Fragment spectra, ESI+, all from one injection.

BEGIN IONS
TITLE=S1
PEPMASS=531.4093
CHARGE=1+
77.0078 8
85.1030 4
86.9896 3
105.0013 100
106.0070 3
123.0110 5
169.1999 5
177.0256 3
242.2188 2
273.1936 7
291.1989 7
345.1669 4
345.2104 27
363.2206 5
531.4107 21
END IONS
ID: Likely formula C30H58O5S ([M+H]+, ion C30H59O5S+). Class: Carboxylic acids and derivatives. Retention 8.4 min.
Peak assignments: m/z 531.4107 C30H59O5S+ (precursor) | m/z 363.2206 C18H35O5S+ | m/z 345.2104 C18H33O4S+ | m/z 123.0110 C3H7O3S+ | m/z 105.0013 C3H5O2S+
Ranked candidates for C30H58O5S [M+H]+: Didodecyl 3,3'-sulphinylbispropionate, CCCCCCCCCCCCOC(=O)CC[S+]([O-])CCC(=O)OCCCCCCCCCCCC 0.44 | CCCCCCCCCCCCOC(=O)CCSCCC(=O)OCCCCCCC(O)CCCCC 0.04 | CCCCCCCCCCCCOC(=O)CCSCC(O)C(=O)OCCCCCCCCCCCC 0.03 | CCCCCCCCCCCCOC(=O)CCSCCC(=O)OCCCCCCCCCCCCO (in silico) 0.03 | other 0.46

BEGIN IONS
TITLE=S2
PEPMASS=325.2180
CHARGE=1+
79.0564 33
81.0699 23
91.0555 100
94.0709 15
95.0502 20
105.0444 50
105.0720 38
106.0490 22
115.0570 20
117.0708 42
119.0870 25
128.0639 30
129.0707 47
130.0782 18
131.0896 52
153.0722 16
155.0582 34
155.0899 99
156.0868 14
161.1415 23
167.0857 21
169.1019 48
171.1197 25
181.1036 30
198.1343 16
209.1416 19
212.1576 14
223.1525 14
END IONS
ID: The ion is C22H29O2+. Retention 4.2 min.
Peak assignments: m/z 181.1036 C14H13+ | m/z 169.1019 C13H13+ | m/z 167.0857 C13H11+ | m/z 153.0722 C12H9+ | m/z 129.0707 C10H9+ | m/z 119.0870 C9H11+ | m/z 117.0708 C9H9+ | m/z 105.0720 C8H9+ | m/z 95.0502 C6H7O+ | m/z 91.0555 C7H7+ | m/z 81.0699 C6H9+ | m/z 79.0564 C6H7+

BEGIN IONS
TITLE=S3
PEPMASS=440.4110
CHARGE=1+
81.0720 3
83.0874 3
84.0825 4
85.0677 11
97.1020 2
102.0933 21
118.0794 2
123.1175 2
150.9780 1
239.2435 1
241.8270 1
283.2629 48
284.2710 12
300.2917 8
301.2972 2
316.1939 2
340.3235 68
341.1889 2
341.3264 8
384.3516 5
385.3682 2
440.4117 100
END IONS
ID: Likely formula C27H53NO3 ([M+H]+, ion C27H54NO3+). Class: Fatty Acyls. Retention 5.6 min.
Peak assignments: m/z 440.4117 C27H54NO3+ (precursor) | m/z 384.3516 C23H46NO3+ | m/z 340.3235 C21H42NO2+ | m/z 300.2917 C18H38NO2+ | m/z 283.2629 C18H35O2+ | m/z 102.0933 C5H12NO+ | m/z 84.0825 C5H10N+ | m/z 81.0720 C6H9+
Ranked candidates for C27H53NO3 [M+H]+: CCCCCCCCCCCCCCCC(=O)OCCN1C(C)(C)CC(O)CC1(C)C (in silico) 0.21 | other 0.79

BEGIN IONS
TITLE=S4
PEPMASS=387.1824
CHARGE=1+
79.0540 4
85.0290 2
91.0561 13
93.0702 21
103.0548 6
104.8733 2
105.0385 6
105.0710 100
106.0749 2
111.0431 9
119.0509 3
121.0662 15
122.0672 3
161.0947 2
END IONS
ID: Likely formula C22H26O6 ([M+H]+, ion C22H27O6+). Retention 3.9 min.
Peak assignments: m/z 121.0662 C8H9O+ | m/z 111.0431 C6H7O2+ | m/z 105.0710 C8H9+ | m/z 103.0548 C8H7+ | m/z 93.0702 C7H9+ | m/z 91.0561 C7H7+ | m/z 79.0540 C6H7+
Ranked candidates for C22H26O6 [M+H]+: Cc1ccc(C2OC3COC(c4ccc(C)cc4)OC3C(C(O)CO)O2)cc1 0.51 | Cc1ccc(C2OCC(C3OC(c4ccc(C)cc4)OC3C(O)CO)O2)cc1 0.05 | Cc1ccc(C2OCC(C(O)C(O)C3COC(c4ccc(C)cc4)O3)O2)cc1 0.04 | other 0.40

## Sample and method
Mass spectrometer: Maxis II HD
Material: eicosanoid lipid standards
Run type: standard
Study: Eicosanoid lipid standards collected on the Maxis HD qTOF in positive and negative ionisation mode
